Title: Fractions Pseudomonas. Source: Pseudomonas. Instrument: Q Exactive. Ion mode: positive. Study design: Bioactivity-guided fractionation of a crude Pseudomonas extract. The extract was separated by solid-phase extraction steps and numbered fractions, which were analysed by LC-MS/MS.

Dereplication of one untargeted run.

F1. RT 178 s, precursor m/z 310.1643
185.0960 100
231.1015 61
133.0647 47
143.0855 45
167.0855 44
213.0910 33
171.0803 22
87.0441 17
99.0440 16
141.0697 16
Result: C16H24NO5+; most likely C16H20O5 as [M+NH4]+. No structure assigned. Estimated probability 0.98.
Peaks:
  87.0441 C4H7O2+
  99.0440 C5H7O2+
  133.0647 C9H9O+ (C7H15NO4 lost)
  141.0697 C11H9+ (C5H15NO5 lost)
  143.0855 C11H11+ (C5H13NO5 lost)
  167.0855 C13H11+ (C3H13NO5 lost)
  185.0960 C13H13O+ (C3H11NO4 lost)
  213.0910 C14H13O2+ (C2H11NO3 lost)
  231.1015 C14H15O3+ (C2H9NO2 lost)

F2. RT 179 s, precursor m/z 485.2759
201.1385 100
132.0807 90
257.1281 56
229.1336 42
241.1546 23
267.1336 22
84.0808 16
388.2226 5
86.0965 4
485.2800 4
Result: C26H37N4O5+; most likely C26H36N4O5 as [M+H]+. No structure assigned. Class: Carboxylic acids and derivatives. Estimated probability 0.92.
Peaks:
  84.0808 C5H10N+
  86.0965 C5H12N+
  132.0807 C9H10N+
  201.1385 C13H17N2+
  229.1336 C14H17N2O+
  241.1546 C12H21N2O3+
  257.1281 C15H17N2O2+
  267.1336 C13H19N2O4+
  388.2226 C21H30N3O4+ (C5H7NO lost)
  485.2800 precursor

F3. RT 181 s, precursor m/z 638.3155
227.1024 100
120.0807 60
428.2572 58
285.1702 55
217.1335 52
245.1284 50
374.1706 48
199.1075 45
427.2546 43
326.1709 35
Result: C33H44N5O8+; most likely C33H43N5O8 as [M+H]+. No structure assigned. Estimated probability 0.96.
Peaks:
  120.0807 C8H10N+
  199.1075 C9H15N2O3+
  217.1335 C13H17N2O+
  227.1024 C10H15N2O4+
  245.1284 C14H17N2O2+
  326.1709 C15H24N3O5+
  374.1706 C19H24N3O5+
  427.2546 C20H35N4O6+
  428.2572 C29H34NO2+

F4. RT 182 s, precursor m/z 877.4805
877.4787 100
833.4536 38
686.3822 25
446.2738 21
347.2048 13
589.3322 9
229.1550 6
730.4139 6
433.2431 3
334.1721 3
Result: C43H66N8NaO10+; most likely C43H66N8O10 as [M+Na]+. No structure assigned. Class: Polypeptides. Estimated probability 0.92.
Possible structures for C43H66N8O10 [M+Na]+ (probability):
  CC(C)C(NC(=O)C(NC(=O)C1CCCN1C(=O)C(N)C(C)O)C(C)C)C(=O)NC(C(=O)N1CCCC1C(=O)N1CCCC1C(=O)NC(Cc1ccccc1)C(=O)O)C(C)C, p=0.48
  other, p=0.52

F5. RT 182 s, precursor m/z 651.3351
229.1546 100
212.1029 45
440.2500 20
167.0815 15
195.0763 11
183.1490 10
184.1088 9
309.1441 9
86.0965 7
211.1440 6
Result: C30H47N6O10+; most likely C30H46N6O10 as [M+H]+. No structure assigned. Estimated probability 0.97.
Peaks:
  86.0965 C5H12N+
  167.0815 C8H11N2O2+
  183.1490 C10H19N2O+
  184.1088 C8H14N3O2+
  195.0763 C9H11N2O3+
  211.1440 C11H19N2O2+
  212.1029 C9H14N3O3+
  229.1546 C11H21N2O3+

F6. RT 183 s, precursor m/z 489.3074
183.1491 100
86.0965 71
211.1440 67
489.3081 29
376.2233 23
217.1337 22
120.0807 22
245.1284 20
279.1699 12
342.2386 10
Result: C26H41N4O5+; most likely C26H40N4O5 as [M+H]+. No structure assigned. Class: Polypeptides. Estimated probability 1.00.
Peaks:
  86.0965 C5H12N+
  120.0807 C8H10N+
  183.1491 C10H19N2O+
  211.1440 C11H19N2O2+
  217.1337 C13H17N2O+
  245.1284 C14H17N2O2+
  279.1699 C15H23N2O3+
  342.2386 C17H32N3O4+ (C9H9NO lost)
  376.2233 C20H30N3O4+ (C6H11NO lost)
  489.3081 precursor

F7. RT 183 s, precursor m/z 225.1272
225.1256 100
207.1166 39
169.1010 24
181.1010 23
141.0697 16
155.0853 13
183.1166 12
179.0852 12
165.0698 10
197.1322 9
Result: Unassigned.

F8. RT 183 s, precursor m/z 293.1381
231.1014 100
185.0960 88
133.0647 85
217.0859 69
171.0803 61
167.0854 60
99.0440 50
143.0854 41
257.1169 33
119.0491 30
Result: Composition C16H21O5+; not identified further. Estimated probability 0.98.
Peaks:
  99.0440 C5H7O2+ (C11H14O3 lost)
  119.0491 C8H7O+ (C8H14O4 lost)
  133.0647 C9H9O+ (C7H12O4 lost)
  143.0854 C11H11+ (C5H10O5 lost)
  167.0854 C13H11+ (C3H10O5 lost)
  171.0803 C12H11O+ (C4H10O4 lost)
  185.0960 C13H13O+ (C3H8O4 lost)
  217.0859 C13H13O3+ (C3H8O2 lost)
  231.1014 C14H15O3+ (C2H6O2 lost)
  257.1169 C16H17O3+ (2 H2O lost)

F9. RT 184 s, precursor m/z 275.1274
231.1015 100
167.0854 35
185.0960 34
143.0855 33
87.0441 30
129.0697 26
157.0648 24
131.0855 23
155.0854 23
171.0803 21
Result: Composition C16H19O4+; not identified further. Estimated probability 0.99.
Peaks:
  87.0441 C4H7O2+ (C12H12O2 lost)
  129.0697 C10H9+ (C6H10O4 lost)
  131.0855 C10H11+ (C6H8O4 lost)
  143.0855 C11H11+ (C5H8O4 lost)
  155.0854 C12H11+ (C4H8O4 lost)
  157.0648 C11H9O+ (C5H10O3 lost)
  167.0854 C13H11+ (C3H8O4 lost)
  171.0803 C12H11O+ (C4H8O3 lost)
  185.0960 C13H13O+ (C3H6O3 lost)
  231.1015 C14H15O3+ (C2H4O lost)

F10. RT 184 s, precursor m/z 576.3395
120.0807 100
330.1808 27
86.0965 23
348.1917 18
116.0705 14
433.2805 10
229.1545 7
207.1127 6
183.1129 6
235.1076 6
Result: C29H46N5O7+; most likely C29H45N5O7 as [M+H]+. No structure assigned. Estimated probability 1.00.
Possible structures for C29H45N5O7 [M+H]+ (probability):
  CCC(C)C(NC(=O)C(CC(C)C)NC(=O)C(CO)NC(=O)C(N)Cc1ccccc1)C(=O)N1CCCC1C(=O)O (in silico), p=0.06
  CCC(C)C(NC(=O)C(N)Cc1ccccc1)C(=O)NC(CO)C(=O)NC(C(=O)N1CCCC1C(=O)O)C(C)CC (in silico), p=0.04
  other, p=0.90
Peaks:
  86.0965 C5H12N+
  116.0705 C5H10NO2+
  120.0807 C8H10N+
  183.1129 C9H15N2O2+
  207.1127 C11H15N2O2+
  229.1545 C11H21N2O3+
  235.1076 C12H15N2O3+
  330.1808 C18H24N3O3+
  348.1917 C18H26N3O4+
  433.2805 C23H37N4O4+ (C6H9NO3 lost)

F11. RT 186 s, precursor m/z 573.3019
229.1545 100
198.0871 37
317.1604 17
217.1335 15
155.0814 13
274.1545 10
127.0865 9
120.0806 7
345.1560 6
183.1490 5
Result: C28H41N6O7+; most likely C28H40N6O7 as [M+H]+. No structure assigned. Estimated probability 1.00.
Peaks:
  120.0806 C8H10N+
  127.0865 C6H11N2O+
  155.0814 C7H11N2O2+
  183.1490 C10H19N2O+
  198.0871 C8H12N3O3+
  217.1335 C13H17N2O+
  229.1545 C11H21N2O3+
  274.1545 C15H20N3O2+
  345.1560 C17H21N4O4+

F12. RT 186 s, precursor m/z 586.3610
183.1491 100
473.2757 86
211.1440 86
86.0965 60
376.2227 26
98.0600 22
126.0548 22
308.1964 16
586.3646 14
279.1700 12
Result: C31H48N5O6+; most likely C31H47N5O6 as [M+H]+. No structure assigned. Estimated probability 0.97.
Possible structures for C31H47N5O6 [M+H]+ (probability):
  CCC(C)C(N)C(=O)N1CCCC1C(=O)N1CCCC1C(=O)NC(CC(C)C)C(=O)NC(Cc1ccccc1)C(=O)O (in silico), p=0.08
  CC(C)CC(N)C(=O)N1CCCC1C(=O)N1CCCC1C(=O)NC(CC(C)C)C(=O)NC(Cc1ccccc1)C(=O)O (in silico), p=0.05
  other, p=0.87
Peaks:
  86.0965 C5H12N+
  98.0600 C5H8NO+
  126.0548 C6H8NO2+
  183.1491 C10H19N2O+
  211.1440 C11H19N2O2+
  279.1700 C15H23N2O3+
  308.1964 C16H26N3O3+
  376.2227 C20H30N3O4+
  473.2757 C25H37N4O5+ (C6H11NO lost)
  586.3646 precursor

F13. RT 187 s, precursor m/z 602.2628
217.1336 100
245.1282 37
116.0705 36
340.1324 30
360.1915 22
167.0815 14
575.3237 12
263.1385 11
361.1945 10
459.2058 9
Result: C29H40N5O7S+; most likely C29H39N5O7S as [M+H]+. No structure assigned. Estimated probability 0.99.
Possible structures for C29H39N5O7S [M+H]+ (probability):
  CSCCC(NC(=O)C1CCC(=O)N1)C(=O)N1CCCC1C(=O)NC(Cc1ccccc1)C(=O)N1CCCC1C(=O)O (in silico), p=0.22
  other, p=0.78
Peaks:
  116.0705 C5H10NO2+
  167.0815 C8H11N2O2+
  217.1336 C13H17N2O+
  245.1282 C14H17N2O2+
  263.1385 C14H19N2O3+
  340.1324 C15H22N3O4S+
  459.2058 C23H31N4O4S+ (C6H9NO3 lost)

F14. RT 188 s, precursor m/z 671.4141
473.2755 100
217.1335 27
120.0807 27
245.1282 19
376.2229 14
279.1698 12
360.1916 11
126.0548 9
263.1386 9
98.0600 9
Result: C35H55N6O7+; most likely C35H54N6O7 as [M+H]+. No structure assigned. Class: Polypeptides. Estimated probability 1.00.
Possible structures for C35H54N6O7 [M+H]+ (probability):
  CC(C)CC(NC(=O)C(Cc1ccccc1)NC(=O)C1CCCN1C(=O)C1CCCN1C(=O)C(NC(=O)C(N)C(C)C)C(C)C)C(=O)O, p=0.47
  CCC(C)C(NC(=O)C(Cc1ccccc1)NC(=O)C1CCCN1C(=O)C1CCCN1C(=O)C(NC(=O)C(N)C(C)C)C(C)C)C(=O)O (in silico), p=0.03
  other, p=0.50
Peaks:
  98.0600 C5H8NO+
  120.0807 C8H10N+
  126.0548 C6H8NO2+
  217.1335 C13H17N2O+
  245.1282 C14H17N2O2+
  263.1386 C14H19N2O3+
  279.1698 C15H23N2O3+
  360.1916 C19H26N3O4+
  376.2229 C20H30N3O4+
  473.2755 C25H37N4O5+ (C10H18N2O2 lost)

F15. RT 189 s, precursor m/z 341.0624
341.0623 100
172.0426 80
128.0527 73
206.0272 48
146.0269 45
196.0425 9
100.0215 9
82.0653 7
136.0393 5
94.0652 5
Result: C14H17N2O4S2+; most likely C14H16N2O4S2 as [M+H]+. No structure assigned. Class: Carboxylic acids and derivatives. Estimated probability 0.99.
Peaks:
  82.0653 C5H8N+
  94.0652 C6H8N+
  100.0215 C4H6NS+
  128.0527 C6H10NS+
  136.0393 C7H6NO2+
  146.0269 C5H8NO2S+ (C9H9NO2S lost)
  172.0426 C7H10NO2S+ (C7H7NO2S lost)
  196.0425 C9H10NO2S+ (C5H7NO2S lost)
  206.0272 C10H8NO2S+ (C4H9NO2S lost)
  341.0623 precursor

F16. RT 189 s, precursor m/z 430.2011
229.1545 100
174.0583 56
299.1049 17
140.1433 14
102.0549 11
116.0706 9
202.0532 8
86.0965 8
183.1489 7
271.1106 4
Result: C19H32N3O6S+; most likely C19H31N3O6S as [M+H]+. No structure assigned. Class: Carboxylic acids and derivatives. Estimated probability 0.90.
Peaks:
  86.0965 C5H12N+
  102.0549 C4H8NO2+
  116.0706 C5H10NO2+
  140.1433 C9H18N+
  174.0583 C7H12NO2S+
  183.1489 C10H19N2O+
  202.0532 C8H12NO3S+
  229.1545 C11H21N2O3+
  271.1106 C12H19N2O3S+ (C7H13NO3 lost)
  299.1049 C13H19N2O4S+ (C6H13NO2 lost)

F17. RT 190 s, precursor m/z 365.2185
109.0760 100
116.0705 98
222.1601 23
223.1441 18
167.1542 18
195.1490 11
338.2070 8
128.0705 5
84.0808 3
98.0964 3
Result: C18H29N4O4+; most likely C18H28N4O4 as [M+H]+. No structure assigned. Estimated probability 0.93.
Peaks:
  109.0760 C6H9N2+
  116.0705 C5H10NO2+
  128.0705 C6H10NO2+
  167.1542 C10H19N2+ (C8H10N2O4 lost)
  195.1490 C11H19N2O+ (C7H10N2O3 lost)
  222.1601 C12H20N3O+ (C6H9NO3 lost)
  223.1441 C12H19N2O2+ (C6H10N2O2 lost)
  338.2070 C17H28N3O4+ (HCN lost)

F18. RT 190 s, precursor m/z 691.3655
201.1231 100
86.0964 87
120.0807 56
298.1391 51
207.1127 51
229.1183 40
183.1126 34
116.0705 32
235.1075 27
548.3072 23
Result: C33H51N6O10+; most likely C33H50N6O10 as [M+H]+. No structure assigned. Class: Polypeptides. Estimated probability 0.97.
Peaks:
  86.0964 C5H12N+
  116.0705 C5H10NO2+
  120.0807 C8H10N+
  183.1126 C9H15N2O2+
  201.1231 C9H17N2O3+
  207.1127 C11H15N2O2+
  235.1075 C12H15N2O3+
  298.1391 C13H20N3O5+
  548.3072 C27H42N5O7+ (C6H9NO3 lost)

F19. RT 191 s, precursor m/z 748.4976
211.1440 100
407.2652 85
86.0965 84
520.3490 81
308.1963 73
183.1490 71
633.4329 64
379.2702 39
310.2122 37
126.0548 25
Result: C38H66N7O8+; most likely C38H65N7O8 as [M+H]+. No structure assigned. Class: Polypeptides. Estimated probability 0.99.
Peaks:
  86.0965 C5H12N+
  126.0548 C6H8NO2+
  183.1490 C10H19N2O+
  211.1440 C11H19N2O2+
  308.1963 C16H26N3O3+
  310.2122 C16H28N3O3+
  520.3490 C27H46N5O5+

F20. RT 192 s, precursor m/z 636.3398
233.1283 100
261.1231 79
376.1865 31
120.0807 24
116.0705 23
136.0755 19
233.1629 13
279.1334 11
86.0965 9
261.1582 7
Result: C34H46N5O7+; most likely C34H45N5O7 as [M+H]+. No structure assigned. Estimated probability 1.00.
Possible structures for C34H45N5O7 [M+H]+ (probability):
  CC(C)CC(NC(=O)C(N)Cc1ccccc1)C(=O)N1CCCC1C(=O)NC(Cc1ccc(O)cc1)C(=O)N1CCCC1C(=O)O (in silico), p=0.06
  CCC(C)C(NC(=O)C(N)Cc1ccccc1)C(=O)N1CCCC1C(=O)NC(Cc1ccc(O)cc1)C(=O)N1CCCC1C(=O)O (in silico), p=0.05
  other, p=0.89
Peaks:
  86.0965 C5H12N+
  116.0705 C5H10NO2+
  120.0807 C8H10N+
  136.0755 C8H10NO+
  233.1283 C13H17N2O2+
  261.1231 C14H17N2O3+
  279.1334 C14H19N2O4+
  376.1865 C19H26N3O5+
